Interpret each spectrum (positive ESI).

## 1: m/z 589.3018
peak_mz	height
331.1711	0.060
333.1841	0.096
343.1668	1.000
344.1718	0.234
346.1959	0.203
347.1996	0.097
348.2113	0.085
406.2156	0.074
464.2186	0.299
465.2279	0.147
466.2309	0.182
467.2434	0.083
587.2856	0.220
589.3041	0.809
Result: C33H41N4O6+; most likely C33H40N4O6 as [M+H]+. No structure assigned. (p = 0.97). RT = 4.0 min.
Chance of each structure for C33H40N4O6 [M+H]+: CC=C1C(=Cc2[nH]c(C=C3N=C(CC4NC(=O)C(CC)=C4C)C(C)=C3CCC(=O)O)c(CCC(=O)O)c2C)NC(=O)C1C (in silico) (0.12); other (0.88)
Peaks: 331.1711: C23H23O2+; 333.1841: C23H25O2+; 346.1959: C15H28N3O6+; 348.2113: C15H30N3O6+; 465.2279: C28H33O6+; 466.2309: C26H32N3O5+; 589.3041: C33H41N4O6+ (precursor)

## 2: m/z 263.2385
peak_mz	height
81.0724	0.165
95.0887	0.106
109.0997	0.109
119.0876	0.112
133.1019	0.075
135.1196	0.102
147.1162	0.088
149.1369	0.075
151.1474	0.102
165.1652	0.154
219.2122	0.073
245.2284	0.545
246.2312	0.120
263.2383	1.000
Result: The ion is C18H31O+. (p = 0.97). RT = 6.0 min.
Peaks: 133.1019: C10H13+; 147.1162: C11H15+; 151.1474: C11H19+; 165.1652: C12H21+ loss of C6H10O; 219.2122: C16H27+ loss of C2H4O; 245.2284: C18H29+ loss of H2O; 263.2383: C18H31O+ (precursor)

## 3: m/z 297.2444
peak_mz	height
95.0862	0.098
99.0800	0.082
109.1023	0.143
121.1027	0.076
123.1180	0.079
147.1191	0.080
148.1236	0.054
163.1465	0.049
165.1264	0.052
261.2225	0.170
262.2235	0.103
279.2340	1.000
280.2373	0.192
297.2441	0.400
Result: C18H33O3+; most likely C18H32O3 as [M+H]+. No structure assigned. (p = 0.92). RT = 5.2 min.
Peaks: 95.0862: C7H11+; 99.0800: C6H11O+; 109.1023: C8H13+; 123.1180: C9H15+; 165.1264: C11H17O+; 261.2225: C18H29O+ loss of 2 H2O; 279.2340: C18H31O2+ loss of H2O; 297.2441: C18H33O3+ (precursor)

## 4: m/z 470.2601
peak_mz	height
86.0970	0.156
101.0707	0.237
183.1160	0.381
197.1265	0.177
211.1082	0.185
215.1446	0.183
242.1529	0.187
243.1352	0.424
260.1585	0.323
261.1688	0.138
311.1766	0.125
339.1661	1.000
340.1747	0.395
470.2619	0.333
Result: C21H36N5O7+; most likely C21H35N5O7 as [M+H]+. No structure assigned. (p = 0.93). RT = 2.8 min.
Chance of each structure for C21H35N5O7 [M+H]+: CC(C)CC(NC(=O)C(CCC(N)=O)NC(=O)C(NC(=O)C1CCC(=O)N1)C(C)C)C(=O)O (in silico) (0.12); CCC(C)C(NC(=O)C(CCC(N)=O)NC(=O)C(NC(=O)C1CCC(=O)N1)C(C)C)C(=O)O (in silico) (0.07); other (0.81)
Peaks: 86.0970: C5H12N+; 101.0707: C4H9N2O+; 183.1160: C14H15+; 211.1082: C10H15N2O3+; 215.1446: C15H19O+; 243.1352: C11H19N2O4+; 260.1585: C11H22N3O4+; 261.1688: C13H25O5+; 311.1766: C19H23N2O2+; 339.1661: C15H23N4O5+; 470.2619: C21H36N5O7+ (precursor)

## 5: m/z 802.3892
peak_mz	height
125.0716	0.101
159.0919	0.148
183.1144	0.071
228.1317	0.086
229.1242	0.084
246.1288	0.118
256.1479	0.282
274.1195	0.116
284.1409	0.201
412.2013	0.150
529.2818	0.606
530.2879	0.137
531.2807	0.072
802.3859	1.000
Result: C40H52N9O9+; most likely C40H51N9O9 as [M+H]+. No structure assigned. (p = 0.93). RT = 3.5 min.
Peaks: 125.0716: C6H9N2O+; 159.0919: C10H11N2+; 183.1144: C9H15N2O2+; 274.1195: C14H16N3O3+; 802.3859: C40H52N9O9+ (precursor)

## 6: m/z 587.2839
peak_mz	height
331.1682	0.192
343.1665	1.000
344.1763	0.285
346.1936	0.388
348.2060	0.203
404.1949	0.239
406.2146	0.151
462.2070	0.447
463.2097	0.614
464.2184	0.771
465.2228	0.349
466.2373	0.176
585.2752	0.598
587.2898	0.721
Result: C33H39N4O6+; most likely C33H38N4O6 as [M+H]+. No structure assigned. (p = 0.94). RT = 4.1 min.
Chance of each structure for C33H38N4O6 [M+H]+: C=CC1=C(C)C(Cc2[nH]c(C=c3[nH]c(=CC4=NC(=O)C(C)C4=CC)c(C)c3CCC(=O)O)c(CCC(=O)O)c2C)NC1=O (0.30); other (0.70)
Peaks: 331.1682: C23H23O2+; 343.1665: C19H23N2O4+; 344.1763: C22H22N3O+; 346.1936: C22H24N3O+; 348.2060: C22H26N3O+; 404.1949: C24H26N3O3+; 462.2070: C31H28NO3+; 463.2097: C28H31O6+; 464.2184: C26H30N3O5+; 587.2898: C33H39N4O6+ (precursor)

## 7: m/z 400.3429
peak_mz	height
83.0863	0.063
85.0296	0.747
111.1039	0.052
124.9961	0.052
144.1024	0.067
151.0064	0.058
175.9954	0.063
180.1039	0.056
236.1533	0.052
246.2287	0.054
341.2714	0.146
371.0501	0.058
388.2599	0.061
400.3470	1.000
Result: Lipid: CAR 16:0 (C23H45NO4, [M+H]+). RT = 6.5 min.
Peaks: 83.0863: C6H11+; 85.0296: C4H5O2+; 144.1024: C7H14NO2+; 341.2714: C20H37O4+ loss of C3H9N; 400.3470: C23H46NO4+ (precursor)

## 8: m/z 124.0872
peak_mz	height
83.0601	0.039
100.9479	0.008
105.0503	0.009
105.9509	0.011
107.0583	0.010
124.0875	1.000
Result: The ion is C6H10N3+. (p = 1.00). RT = 10.4 min.
Peaks: 83.0601: C4H7N2+ loss of C2H3N; 124.0875: C6H10N3+ (precursor)

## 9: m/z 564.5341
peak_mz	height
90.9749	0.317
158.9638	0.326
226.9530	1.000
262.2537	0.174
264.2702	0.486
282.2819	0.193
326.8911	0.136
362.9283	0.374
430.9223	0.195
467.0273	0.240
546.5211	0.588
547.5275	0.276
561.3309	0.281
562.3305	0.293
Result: Level 3: Cer 36:2;O2 | C36H69NO3 | [M+H]+. RT = 9.8 min.
Peaks: 262.2537: C18H32N+; 264.2702: C18H34N+; 546.5211: C36H68NO2+ loss of H2O

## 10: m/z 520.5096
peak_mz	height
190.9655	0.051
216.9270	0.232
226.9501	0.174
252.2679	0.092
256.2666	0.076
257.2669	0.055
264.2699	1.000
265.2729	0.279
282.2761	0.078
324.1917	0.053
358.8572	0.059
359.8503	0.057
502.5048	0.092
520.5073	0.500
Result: The ion is C34H66NO2+. Likely class: Sphingolipids. (p = 1.00). RT = 9.7 min.
Peaks: 252.2679: C17H34N+; 264.2699: C18H34N+; 520.5073: C34H66NO2+ (precursor)

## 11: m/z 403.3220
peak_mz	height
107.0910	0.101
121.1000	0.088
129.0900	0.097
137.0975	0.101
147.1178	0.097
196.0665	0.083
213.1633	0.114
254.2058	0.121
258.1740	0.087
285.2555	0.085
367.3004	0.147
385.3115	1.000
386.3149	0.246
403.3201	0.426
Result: The ion is C26H43O3+. (p = 0.93). RT = 4.4 min.
Chance of each structure for C26H42O3 [M+H]+: CC(=O)C12CCCCC1CC1C3CC(C)C4(O)CC(O)CCC4(C)C3CCC12C (0.21); other (0.79)
Peaks: 121.1000: C9H13+; 129.0900: C7H13O2+; 147.1178: C11H15+; 213.1633: C16H21+; 367.3004: C26H39O+ loss of 2 H2O; 385.3115: C26H41O2+ loss of H2O; 403.3201: C26H43O3+ (precursor)

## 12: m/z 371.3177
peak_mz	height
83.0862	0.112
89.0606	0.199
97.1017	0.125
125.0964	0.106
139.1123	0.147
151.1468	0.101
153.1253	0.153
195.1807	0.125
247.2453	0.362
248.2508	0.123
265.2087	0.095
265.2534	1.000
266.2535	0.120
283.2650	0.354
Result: C22H43O4+; most likely C22H42O4 as [M+H]+. No structure assigned. (p = 0.92). RT = 7.7 min.
Chance of each structure for C22H42O4 [M+H]+: 12-butanoyloxyoctadecanoic acid, CCCCCCC(CCCCCCCCCCC(=O)O)OC(=O)CCC (0.08); 9-butanoyloxyoctadecanoic acid, CCCCCCCCCC(CCCCCCCC(=O)O)OC(=O)CCC (0.06); other (0.86)
Peaks: 83.0862: C6H11+; 97.1017: C7H13+; 125.0964: C8H13O+; 139.1123: C9H15O+; 265.2534: C18H33O+; 283.2650: C18H35O2+ loss of C4H8O2

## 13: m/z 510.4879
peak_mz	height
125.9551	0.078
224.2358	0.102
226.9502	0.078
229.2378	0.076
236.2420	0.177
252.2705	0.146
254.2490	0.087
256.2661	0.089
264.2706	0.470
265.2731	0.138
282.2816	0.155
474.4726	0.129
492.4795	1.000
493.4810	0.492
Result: Lipid: Cer 18:1;O2/14:0 (C32H63NO3, [M+H]+). RT = 9.2 min.
Peaks: 224.2358: C15H30N+; 252.2705: C17H34N+; 254.2490: C16H32NO+; 264.2706: C18H34N+; 282.2816: C18H36NO+; 492.4795: C32H62NO2+ loss of H2O

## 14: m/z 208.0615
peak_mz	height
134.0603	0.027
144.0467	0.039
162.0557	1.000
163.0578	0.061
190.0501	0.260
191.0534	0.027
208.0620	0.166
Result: The ion is C10H10NO4+. (p = 1.00). RT = 1.5 min.
Peaks: 162.0557: C9H8NO2+ loss of CH2O2; 190.0501: C10H8NO3+ loss of H2O; 208.0620: C10H10NO4+ (precursor)

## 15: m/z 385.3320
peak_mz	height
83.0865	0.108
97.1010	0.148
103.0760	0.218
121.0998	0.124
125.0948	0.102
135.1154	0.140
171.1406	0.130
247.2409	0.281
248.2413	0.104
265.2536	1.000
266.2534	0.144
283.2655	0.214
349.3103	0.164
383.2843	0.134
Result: C23H45O4+; most likely C23H44O4 as [M+H]+. No structure assigned. Likely class: Fatty Acyls. (p = 0.91). RT = 7.9 min.
Chance of each structure for C23H44O4 [M+H]+: 9-pentanoyloxyoctadecanoic acid, CCCCCCCCCC(CCCCCCCC(=O)O)OC(=O)CCCC (0.20); 12-pentanoyloxyoctadecanoic acid, CCCCCCC(CCCCCCCCCCC(=O)O)OC(=O)CCCC (0.08); 12-(3-methylbutanoyloxy)octadecanoic acid, CCCCCCC(CCCCCCCCCCC(=O)O)OC(=O)CC(C)C (0.05); 12-(oxan-2-yloxy)octadecanoic acid, CCCCCCC(CCCCCCCCCCC(=O)O)OC1CCCCO1 (0.04); other (0.63)
Peaks: 83.0865: C6H11+; 97.1010: C7H13+; 103.0760: C5H11O2+; 265.2536: C18H33O+; 283.2655: C18H35O2+; 349.3103: C23H41O2+ loss of 2 H2O

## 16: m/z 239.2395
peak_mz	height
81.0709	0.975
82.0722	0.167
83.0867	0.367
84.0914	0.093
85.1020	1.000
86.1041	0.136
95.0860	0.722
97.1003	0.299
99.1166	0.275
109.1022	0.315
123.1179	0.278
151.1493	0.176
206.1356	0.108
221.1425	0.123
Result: The ion is C16H31O+. Likely class: Fatty Acyls. (p = 1.00). RT = 7.5 min.
Peaks: 81.0709: C6H9+; 83.0867: C6H11+; 85.1020: C6H13+; 95.0860: C7H11+; 97.1003: C7H13+; 99.1166: C7H15+; 109.1022: C8H13+; 123.1179: C9H15+; 151.1493: C11H19+ loss of C5H12O

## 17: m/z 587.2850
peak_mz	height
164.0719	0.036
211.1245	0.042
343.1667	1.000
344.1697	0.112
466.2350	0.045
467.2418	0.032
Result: C33H39N4O6+; most likely C33H38N4O6 as [M+H]+. No structure assigned. (p = 0.98). RT = 3.6 min.
Chance of each structure for C33H38N4O6 [M+H]+: C=CC1=C(C)C(Cc2[nH]c(C=C3N=C(CC4NC(=O)C(C)=C4C=C)C(C)=C3CCC(=O)O)c(CCC(=O)O)c2C)NC1=O (in silico) (0.13); other (0.87)
Peaks: 211.1245: C14H15N2+

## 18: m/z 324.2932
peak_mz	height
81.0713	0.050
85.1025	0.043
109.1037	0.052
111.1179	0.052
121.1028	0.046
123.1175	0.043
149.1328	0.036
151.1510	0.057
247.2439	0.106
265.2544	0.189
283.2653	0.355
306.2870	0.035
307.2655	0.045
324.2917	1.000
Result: The ion is C20H38NO2+. (p = 0.98). RT = 6.4 min.
Peaks: 85.1025: C6H13+; 111.1179: C8H15+; 123.1175: C9H15+; 149.1328: C11H17+; 247.2439: C18H31+ loss of C2H7NO2; 265.2544: C18H33O+ loss of C2H5NO; 283.2653: C18H35O2+ loss of C2H3N; 307.2655: C20H35O2+ loss of NH3; 324.2917: C20H38NO2+ (precursor)

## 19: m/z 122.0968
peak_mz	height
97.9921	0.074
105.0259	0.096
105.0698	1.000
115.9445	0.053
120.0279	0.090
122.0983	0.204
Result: The ion is C8H12N+. (p = 1.00). RT = 0.7 min.
Peaks: 105.0698: C8H9+ loss of NH3

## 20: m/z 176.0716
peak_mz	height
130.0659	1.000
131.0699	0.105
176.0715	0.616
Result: C10H10NO2+; most likely C10H9NO2 as [M+H]+. No structure assigned. (p = 0.94). RT = 2.9 min.
Chance of each structure for C10H9NO2 [M+H]+: Indole-3-acetic acid, O=C(O)Cc1c[nH]c2ccccc12 (0.30); other (0.70)
Peaks: 130.0659: C9H8N+ loss of CH2O2; 176.0715: C10H10NO2+ (precursor)

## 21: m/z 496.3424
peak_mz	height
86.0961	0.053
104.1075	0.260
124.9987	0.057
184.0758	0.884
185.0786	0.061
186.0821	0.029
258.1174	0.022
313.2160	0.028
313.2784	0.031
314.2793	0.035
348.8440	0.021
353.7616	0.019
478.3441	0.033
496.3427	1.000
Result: The ion is C24H51NO7P+. Likely class: Glycerophospholipids. (p = 0.99). RT = 6.1 min.
Peaks: 86.0961: C5H12N+; 104.1075: C5H14NO+; 124.9987: C2H6O4P+; 184.0758: C12H10NO+; 496.3427: C24H51NO7P+ (precursor)

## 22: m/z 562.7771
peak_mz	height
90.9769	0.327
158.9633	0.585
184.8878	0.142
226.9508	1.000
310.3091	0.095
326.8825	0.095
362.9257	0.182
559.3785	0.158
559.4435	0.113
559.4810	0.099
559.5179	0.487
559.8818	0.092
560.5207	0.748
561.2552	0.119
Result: No confident match or formula. RT = 9.7 min

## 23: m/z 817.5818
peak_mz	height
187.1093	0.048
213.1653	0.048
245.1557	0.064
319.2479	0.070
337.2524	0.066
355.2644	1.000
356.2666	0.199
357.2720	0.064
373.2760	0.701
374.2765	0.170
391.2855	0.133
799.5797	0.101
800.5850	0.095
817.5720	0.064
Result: The ion is C48H81O10+. Likely class: Steroids and steroid derivatives. (p = 1.00). RT = 4.0 min.
Peaks: 213.1653: C16H21+; 245.1557: C16H21O2+; 319.2479: C17H35O5+; 337.2524: C24H33O+; 355.2644: C24H35O2+; 373.2760: C24H37O3+; 391.2855: C24H39O4+

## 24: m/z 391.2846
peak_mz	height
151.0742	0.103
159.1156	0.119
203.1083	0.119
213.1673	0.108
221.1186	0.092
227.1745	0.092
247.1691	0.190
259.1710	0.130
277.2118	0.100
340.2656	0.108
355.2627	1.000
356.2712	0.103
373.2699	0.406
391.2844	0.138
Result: The ion is C24H39O4+. (p = 1.00). RT = 4.6 min.
Peaks: 151.0742: C9H11O2+; 203.1083: C13H15O2+; 221.1186: C13H17O3+; 247.1691: C16H23O2+; 259.1710: C17H23O2+; 355.2627: C24H35O2+ loss of 2 H2O; 391.2844: C24H39O4+ (precursor)

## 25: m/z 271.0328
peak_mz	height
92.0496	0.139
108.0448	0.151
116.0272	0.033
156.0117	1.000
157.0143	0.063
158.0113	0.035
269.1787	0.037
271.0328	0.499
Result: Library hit: sulfamethizole; C9H10N4O2S2; [M+H]+; Cc1nnc(NS(=O)(=O)c2ccc(N)cc2)s1. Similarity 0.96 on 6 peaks. RT = 2.2 min.
Peaks: 92.0496: C6H6N+ (*c1ccc(N)cc1); 108.0448: C6H6NO+; 116.0272: C3H6N3S+; 156.0117: C6H6NO2S+ (*S(=O)(=O)c1ccc(N)cc1); 271.0328: C9H11N4O2S2+ (precursor)

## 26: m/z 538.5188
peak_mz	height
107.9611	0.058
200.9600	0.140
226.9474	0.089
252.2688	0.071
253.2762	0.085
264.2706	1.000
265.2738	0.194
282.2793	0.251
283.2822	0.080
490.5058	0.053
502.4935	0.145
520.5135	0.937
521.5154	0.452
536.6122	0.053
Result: [M+H]+ of Cer 18:1;O2/16:0, C34H67NO3 (rule-based lipid annotation). Double-bond positions are not determined. RT = 9.7 min.
Peaks: 252.2688: C17H34N+; 264.2706: C18H34N+; 282.2793: C18H36NO+

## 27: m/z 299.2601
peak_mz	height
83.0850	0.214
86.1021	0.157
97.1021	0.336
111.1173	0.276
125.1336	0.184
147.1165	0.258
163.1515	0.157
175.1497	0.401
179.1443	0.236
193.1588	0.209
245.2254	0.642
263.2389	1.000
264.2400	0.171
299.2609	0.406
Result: The ion is C18H35O3+. (p = 1.00). RT = 5.0 min.
Peaks: 83.0850: C6H11+; 97.1021: C7H13+; 111.1173: C8H15+; 125.1336: C9H17+; 147.1165: C11H15+; 245.2254: C18H29+ loss of 3 H2O; 263.2389: C18H31O+ loss of 2 H2O; 299.2609: C18H35O3+ (precursor)

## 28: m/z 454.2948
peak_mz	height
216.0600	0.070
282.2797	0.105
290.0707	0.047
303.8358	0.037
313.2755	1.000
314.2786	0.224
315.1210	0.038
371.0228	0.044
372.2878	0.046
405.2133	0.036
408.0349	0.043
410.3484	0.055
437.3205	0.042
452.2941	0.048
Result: Level 3: LPE 16:0 | C21H44NO7P | [M+H]+. RT = 5.7 min.
Peaks: 282.2797: C18H36NO+; 313.2755: C19H37O3+

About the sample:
Organism: Homo sapiens
Instrument: impact
Preparation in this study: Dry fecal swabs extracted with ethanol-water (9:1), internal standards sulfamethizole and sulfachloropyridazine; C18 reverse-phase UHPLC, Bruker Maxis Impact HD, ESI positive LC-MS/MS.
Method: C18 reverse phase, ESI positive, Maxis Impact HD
Clinical group: healthy
Material: feces
Extract: ethanol-water (9:1)
Time: day 24
Title: Malawi Legume Study
Accession: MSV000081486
